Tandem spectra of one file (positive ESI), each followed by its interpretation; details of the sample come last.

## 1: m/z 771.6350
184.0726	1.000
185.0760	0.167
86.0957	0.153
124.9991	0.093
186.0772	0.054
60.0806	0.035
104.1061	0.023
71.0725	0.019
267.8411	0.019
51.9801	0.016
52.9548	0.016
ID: Lipid: SM 39:2;O2 (C44H87N2O6P, [M+H]+). RT 15.8 min.
Peak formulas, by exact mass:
- 184.0726: C5H15NO4P+
- 124.9991: C2H6O4P+
- 86.0957: C5H12N+

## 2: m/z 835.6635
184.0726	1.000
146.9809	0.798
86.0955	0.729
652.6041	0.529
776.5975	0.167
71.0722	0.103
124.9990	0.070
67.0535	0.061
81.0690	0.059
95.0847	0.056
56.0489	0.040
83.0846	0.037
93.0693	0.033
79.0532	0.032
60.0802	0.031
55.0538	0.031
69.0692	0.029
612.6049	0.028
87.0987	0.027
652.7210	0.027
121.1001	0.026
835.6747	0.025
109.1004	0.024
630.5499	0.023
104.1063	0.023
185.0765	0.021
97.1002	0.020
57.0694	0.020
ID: The ion is C47H93N2NaO6P+. Confidence 0.92. RT 15.7 min.
Peak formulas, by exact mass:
- 146.9809: C2H5NaO4P+
- 95.0847: C7H11+
- 86.0955: C5H12N+
- 81.0690: C6H9+
- 67.0535: C5H7+
- 56.0489: C3H6N+

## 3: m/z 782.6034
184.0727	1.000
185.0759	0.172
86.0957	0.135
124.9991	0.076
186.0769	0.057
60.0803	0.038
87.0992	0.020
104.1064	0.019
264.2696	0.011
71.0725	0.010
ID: Best ion formula, uncertain: C45H85NO7P+. Confidence 0.85. RT 15.6 min.
Peak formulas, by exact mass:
- 184.0727: C5H15NO4P+
- 124.9991: C2H6O4P+
- 86.0957: C5H12N+

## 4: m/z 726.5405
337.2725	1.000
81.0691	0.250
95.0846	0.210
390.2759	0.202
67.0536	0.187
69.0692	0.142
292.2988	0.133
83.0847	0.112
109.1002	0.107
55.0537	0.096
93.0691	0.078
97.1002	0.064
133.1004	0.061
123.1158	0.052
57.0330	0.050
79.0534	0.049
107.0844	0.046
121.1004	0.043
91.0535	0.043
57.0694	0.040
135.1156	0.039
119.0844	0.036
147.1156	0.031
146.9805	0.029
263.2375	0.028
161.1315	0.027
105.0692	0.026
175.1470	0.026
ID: C41H77NO7P+; most likely C41H76NO7P as [M+H]+. No structure assigned. Likely class: Glycerophospholipids. Confidence 0.97. RT 14.7 min.
Peak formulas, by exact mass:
- 390.2759: C27H36NO+
- 337.2725: C21H37O3+
- 292.2988: C20H38N+
- 133.1004: C10H13+
- 123.1158: C9H15+
- 121.1004: C9H13+
- 109.1002: C8H13+
- 107.0844: C8H11+
- 97.1002: C7H13+
- 95.0846: C7H11+
- 93.0691: C7H9+
- 91.0535: C7H7+
- 83.0847: C6H11+
- 81.0691: C6H9+
- 79.0534: C6H7+
- 69.0692: C5H9+
- 67.0536: C5H7+
- 57.0330: C3H5O+
- 55.0537: C4H7+

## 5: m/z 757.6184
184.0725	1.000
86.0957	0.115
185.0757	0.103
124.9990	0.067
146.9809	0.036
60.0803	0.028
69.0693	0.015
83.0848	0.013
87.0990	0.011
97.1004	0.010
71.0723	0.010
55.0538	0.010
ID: Lipid SM 38:2;O2 (C43H85N2O6P, [M+H]+); chains and positions are not fixed. Confidence 0.97. RT 14.9 min.
Peak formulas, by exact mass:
- 184.0725: C5H15NO4P+
- 124.9990: C2H6O4P+
- 86.0957: C5H12N+

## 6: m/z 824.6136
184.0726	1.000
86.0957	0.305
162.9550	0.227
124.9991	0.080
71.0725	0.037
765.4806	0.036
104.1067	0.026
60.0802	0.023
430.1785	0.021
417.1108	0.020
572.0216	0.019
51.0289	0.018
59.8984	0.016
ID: The ion is C47H87NO8P+. Confidence 0.99. RT 15.4 min.
Peak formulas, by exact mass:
- 184.0726: C5H15NO4P+
- 124.9991: C2H6O4P+
- 86.0957: C5H12N+

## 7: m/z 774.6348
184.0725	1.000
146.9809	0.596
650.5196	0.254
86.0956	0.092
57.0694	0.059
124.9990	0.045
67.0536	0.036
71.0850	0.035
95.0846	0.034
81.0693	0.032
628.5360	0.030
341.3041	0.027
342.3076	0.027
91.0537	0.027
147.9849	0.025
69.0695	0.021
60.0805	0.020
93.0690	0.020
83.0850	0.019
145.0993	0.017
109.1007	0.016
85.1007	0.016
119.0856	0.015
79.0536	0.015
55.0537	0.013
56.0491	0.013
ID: C44H89NO7P+; most likely C44H88NO7P as [M+H]+. No structure assigned. Confidence 0.96. RT 15.1 min.
Peak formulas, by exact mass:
- 184.0725: C5H15NO4P+
- 124.9990: C2H6O4P+
- 86.0956: C5H12N+
- 57.0694: C4H9+

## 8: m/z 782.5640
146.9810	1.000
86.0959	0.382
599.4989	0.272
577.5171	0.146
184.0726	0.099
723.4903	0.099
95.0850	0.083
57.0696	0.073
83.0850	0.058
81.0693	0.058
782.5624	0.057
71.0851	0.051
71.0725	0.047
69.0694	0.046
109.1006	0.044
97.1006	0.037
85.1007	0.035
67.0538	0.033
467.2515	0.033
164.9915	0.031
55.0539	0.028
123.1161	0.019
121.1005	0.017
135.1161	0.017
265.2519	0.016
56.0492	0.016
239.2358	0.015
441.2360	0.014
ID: Lipid PC 34:1 (C42H82NO8P, [M+Na]+); chains and positions are not fixed. Confidence 0.93. RT 14.5 min.
Peak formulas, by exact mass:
- 782.5624: precursor
- 723.4903: C39H73NaO8P+
- 146.9810: C2H5NaO4P+
- 109.1006: C8H13+
- 95.0850: C7H11+
- 86.0959: C5H12N+
- 83.0850: C6H11+
- 81.0693: C6H9+
- 71.0851: C5H11+
- 69.0694: C5H9+
- 57.0696: C4H9+

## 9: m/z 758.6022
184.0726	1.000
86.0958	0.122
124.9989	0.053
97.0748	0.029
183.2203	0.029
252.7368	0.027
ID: The ion is C43H85NO7P+. Likely class: Glycerophospholipids. Confidence 0.99. RT 15.4 min.
Peak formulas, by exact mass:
- 184.0726: C5H15NO4P+
- 124.9989: C2H6O4P+
- 86.0958: C5H12N+

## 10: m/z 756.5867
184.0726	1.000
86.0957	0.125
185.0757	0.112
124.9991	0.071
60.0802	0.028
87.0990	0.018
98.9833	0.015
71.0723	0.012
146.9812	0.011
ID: The ion is C43H83NO7P+. Confidence 0.99. RT 15.3 min.
Peak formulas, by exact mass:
- 184.0726: C5H15NO4P+
- 124.9991: C2H6O4P+
- 86.0957: C5H12N+

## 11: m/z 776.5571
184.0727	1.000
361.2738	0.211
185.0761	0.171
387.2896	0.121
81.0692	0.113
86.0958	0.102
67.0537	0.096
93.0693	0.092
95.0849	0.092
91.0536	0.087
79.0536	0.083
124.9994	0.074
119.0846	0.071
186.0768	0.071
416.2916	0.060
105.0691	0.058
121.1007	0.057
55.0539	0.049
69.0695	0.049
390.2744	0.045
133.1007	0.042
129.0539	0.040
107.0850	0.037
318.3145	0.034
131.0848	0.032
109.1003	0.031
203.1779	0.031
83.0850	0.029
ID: The ion is C45H79NO7P+. Confidence 0.98. RT 15.0 min.
Peak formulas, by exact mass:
- 416.2916: C29H38NO+
- 390.2744: C20H41NO4P+
- 387.2896: C28H37N+•
- 361.2738: C26H35N+•
- 184.0727: C5H15NO4P+
- 133.1007: C10H13+
- 129.0539: C6H9O3+
- 124.9994: C2H6O4P+
- 121.1007: C9H13+
- 119.0846: C9H11+
- 105.0691: C8H9+
- 95.0849: C7H11+
- 93.0693: C7H9+
- 91.0536: C7H7+
- 86.0958: C5H12N+
- 81.0692: C6H9+
- 79.0536: C6H7+
- 69.0695: C5H9+
- 67.0537: C5H7+
- 55.0539: C4H7+

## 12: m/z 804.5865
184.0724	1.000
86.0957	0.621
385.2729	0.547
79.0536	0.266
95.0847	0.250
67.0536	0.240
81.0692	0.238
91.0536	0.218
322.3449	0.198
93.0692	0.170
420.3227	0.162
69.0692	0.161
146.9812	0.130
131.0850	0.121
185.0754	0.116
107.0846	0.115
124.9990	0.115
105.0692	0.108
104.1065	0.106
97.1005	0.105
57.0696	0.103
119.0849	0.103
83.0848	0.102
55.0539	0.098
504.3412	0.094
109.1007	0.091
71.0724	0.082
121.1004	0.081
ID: The ion is C47H83NO7P+. Likely class: Glycerophospholipids. Confidence 0.99. RT 15.0 min.
Peak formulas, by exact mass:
- 504.3412: C26H51NO6P+
- 420.3227: C29H42NO+
- 385.2729: C28H35N+•
- 322.3449: C22H44N+
- 184.0724: C5H15NO4P+
- 131.0850: C10H11+
- 124.9990: C2H6O4P+
- 121.1004: C9H13+
- 119.0849: C9H11+
- 109.1007: C8H13+
- 107.0846: C8H11+
- 105.0692: C8H9+
- 104.1065: C5H14NO+
- 97.1005: C7H13+
- 95.0847: C7H11+
- 93.0692: C7H9+
- 91.0536: C7H7+
- 86.0957: C5H12N+
- 83.0848: C6H11+
- 81.0692: C6H9+
- 79.0536: C6H7+
- 69.0692: C5H9+
- 67.0536: C5H7+
- 57.0696: C4H9+
- 55.0539: C4H7+

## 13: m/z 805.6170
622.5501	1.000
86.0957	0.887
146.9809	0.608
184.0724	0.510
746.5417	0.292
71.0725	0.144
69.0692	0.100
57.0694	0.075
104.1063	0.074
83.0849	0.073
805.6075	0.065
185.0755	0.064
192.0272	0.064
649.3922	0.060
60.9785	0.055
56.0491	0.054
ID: Lipid SM 40:3;O2 (C45H87N2O6P, [M+Na]+); chains and positions are not fixed. Confidence 0.98. RT 14.9 min.
Peak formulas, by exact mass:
- 805.6075: precursor
- 746.5417: C42H78NNaO6P+
- 146.9809: C2H5NaO4P+
- 104.1063: C5H14NO+
- 86.0957: C5H12N+
- 83.0849: C6H11+
- 69.0692: C5H9+
- 57.0694: C4H9+
- 56.0491: C3H6N+

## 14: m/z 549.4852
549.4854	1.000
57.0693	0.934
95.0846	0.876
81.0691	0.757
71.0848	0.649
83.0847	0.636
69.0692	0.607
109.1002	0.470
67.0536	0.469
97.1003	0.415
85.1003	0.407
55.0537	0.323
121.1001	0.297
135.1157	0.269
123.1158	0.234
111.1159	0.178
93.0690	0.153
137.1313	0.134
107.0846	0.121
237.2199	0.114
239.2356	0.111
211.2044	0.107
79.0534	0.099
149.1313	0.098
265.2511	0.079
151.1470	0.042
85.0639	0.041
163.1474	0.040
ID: The ion is C35H65O4+. Confidence 1.00. RT 15.0 min.
Peak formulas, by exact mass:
- 549.4854: precursor
- 265.2511: C18H33O+
- 239.2356: C16H31O+
- 237.2199: C16H29O+
- 211.2044: C14H27O+
- 163.1474: C12H19+
- 151.1470: C11H19+
- 149.1313: C11H17+
- 137.1313: C10H17+
- 135.1157: C10H15+
- 123.1158: C9H15+
- 121.1001: C9H13+
- 111.1159: C8H15+
- 109.1002: C8H13+
- 107.0846: C8H11+
- 97.1003: C7H13+
- 95.0846: C7H11+
- 93.0690: C7H9+
- 85.1003: C6H13+
- 85.0639: C5H9O+
- 83.0847: C6H11+
- 81.0691: C6H9+
- 79.0534: C6H7+
- 71.0848: C5H11+
- 69.0692: C5H9+
- 67.0536: C5H7+
- 57.0693: C4H9+
- 55.0537: C4H7+

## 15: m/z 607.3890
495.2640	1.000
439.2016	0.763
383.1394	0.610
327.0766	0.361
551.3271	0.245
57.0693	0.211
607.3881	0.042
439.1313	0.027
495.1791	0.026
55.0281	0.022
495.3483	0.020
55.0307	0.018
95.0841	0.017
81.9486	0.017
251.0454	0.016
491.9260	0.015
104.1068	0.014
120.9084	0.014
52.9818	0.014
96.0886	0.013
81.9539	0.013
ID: C38H56O4P+; most likely C38H55O4P as [M+H]+. No structure assigned. Confidence 0.97. RT 15.5 min.
Ranked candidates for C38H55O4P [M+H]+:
- CC(C)(C)c1ccc(OP(=O)(Oc2ccc(C(C)(C)C)cc2C(C)(C)C)Oc2ccc(C(C)(C)C)cc2C(C)(C)C)cc1 (in silico) (0.15)
- (2-tert-butylphenyl) bis(2,4-ditert-butylphenyl) phosphate, CC(C)(C)c1ccc(OP(=O)(Oc2ccccc2C(C)(C)C)Oc2ccc(C(C)(C)C)cc2C(C)(C)C)c(C(C)(C)C)c1 (0.14)
- none of these (0.71)
Peak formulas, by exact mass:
- 607.3881: precursor
- 495.2640: C30H40O4P+
- 439.2016: C26H32O4P+
- 327.0766: C18H16O4P+
- 57.0693: C4H9+

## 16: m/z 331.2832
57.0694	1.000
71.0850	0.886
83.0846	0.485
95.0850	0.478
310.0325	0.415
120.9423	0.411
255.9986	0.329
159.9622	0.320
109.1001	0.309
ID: The ion is C19H39O4+. Confidence 1.00. RT 15.2 min.
Peak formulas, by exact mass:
- 109.1001: C8H13+
- 95.0850: C7H11+
- 83.0846: C6H11+
- 71.0850: C5H11+
- 57.0694: C4H9+

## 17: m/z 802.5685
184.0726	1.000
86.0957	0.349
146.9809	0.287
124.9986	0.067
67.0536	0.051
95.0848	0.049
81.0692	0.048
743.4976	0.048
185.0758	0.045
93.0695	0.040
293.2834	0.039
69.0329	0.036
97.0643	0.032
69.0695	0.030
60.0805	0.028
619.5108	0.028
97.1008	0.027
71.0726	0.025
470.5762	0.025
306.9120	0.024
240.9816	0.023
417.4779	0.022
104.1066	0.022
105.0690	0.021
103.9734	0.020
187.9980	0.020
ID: The ion is C45H82NNaO7P+. Another ion of the same compound would help confirm this. Confidence 0.95. RT 15.1 min.
Peak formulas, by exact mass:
- 146.9809: C2H5NaO4P+
- 95.0848: C7H11+
- 93.0695: C7H9+
- 86.0957: C5H12N+
- 81.0692: C6H9+
- 67.0536: C5H7+

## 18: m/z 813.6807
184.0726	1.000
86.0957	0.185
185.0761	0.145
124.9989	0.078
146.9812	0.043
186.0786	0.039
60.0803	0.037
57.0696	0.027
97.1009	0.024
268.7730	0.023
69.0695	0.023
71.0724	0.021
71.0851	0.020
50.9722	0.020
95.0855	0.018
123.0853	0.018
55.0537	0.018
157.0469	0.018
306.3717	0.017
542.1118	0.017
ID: Lipid SM 42:2;O2 (C47H93N2O6P, [M+H]+); chains and positions are not fixed. Confidence 0.98. RT 14.7 min.
Peak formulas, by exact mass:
- 184.0726: C5H15NO4P+
- 124.9989: C2H6O4P+
- 86.0957: C5H12N+

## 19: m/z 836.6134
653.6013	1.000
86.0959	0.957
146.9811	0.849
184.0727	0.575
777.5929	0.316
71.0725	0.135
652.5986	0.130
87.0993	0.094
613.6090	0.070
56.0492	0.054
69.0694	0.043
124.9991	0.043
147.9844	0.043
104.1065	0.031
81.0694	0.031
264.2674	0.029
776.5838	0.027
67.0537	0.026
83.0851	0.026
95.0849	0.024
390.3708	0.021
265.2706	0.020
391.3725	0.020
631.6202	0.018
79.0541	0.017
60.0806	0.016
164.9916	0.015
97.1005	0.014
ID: Lipid PC 40:5 (C48H86NO8P, [M+H]+); chains and positions are not fixed. Confidence 0.94. RT 15.9 min.
Peak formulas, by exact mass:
- 653.6013: C41H81O5+
- 652.5986: C44H78NO2+
- 613.6090: C39H81O4+
- 184.0727: C5H15NO4P+
- 124.9991: C2H6O4P+
- 86.0959: C5H12N+
- 69.0694: C5H9+
- 56.0492: C3H6N+

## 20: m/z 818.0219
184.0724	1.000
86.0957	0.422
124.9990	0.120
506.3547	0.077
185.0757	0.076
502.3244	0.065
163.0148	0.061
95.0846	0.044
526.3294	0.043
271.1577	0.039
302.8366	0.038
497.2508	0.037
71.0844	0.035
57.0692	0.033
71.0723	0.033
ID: Not annotated. RT 15.3 min.

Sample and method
Acquired on: Orbitrap Fusion Lumos
Run type: blank
Method: C18 HSS T3, positive mode
Title: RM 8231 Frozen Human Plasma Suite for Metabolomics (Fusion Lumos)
